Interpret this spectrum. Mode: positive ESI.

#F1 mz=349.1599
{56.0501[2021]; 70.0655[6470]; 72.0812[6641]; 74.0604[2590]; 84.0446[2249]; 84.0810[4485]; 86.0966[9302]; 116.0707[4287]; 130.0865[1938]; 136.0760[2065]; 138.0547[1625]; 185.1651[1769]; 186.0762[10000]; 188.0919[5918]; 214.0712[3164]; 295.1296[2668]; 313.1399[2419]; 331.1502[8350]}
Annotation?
Peaks explained: 186.0762 C8H12NO4+, 86.0966 C5H12N+. Composition C14H25N2O8+; not identified further. Class: Carboxylic acids and derivatives. Observed at 1.2 min.

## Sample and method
Source: Mus musculus
Acquired on: QExactive
Material: feces
Strain: DBA/2J
Time: 1 week
Data set: Mouse Paroxetine administration
Repository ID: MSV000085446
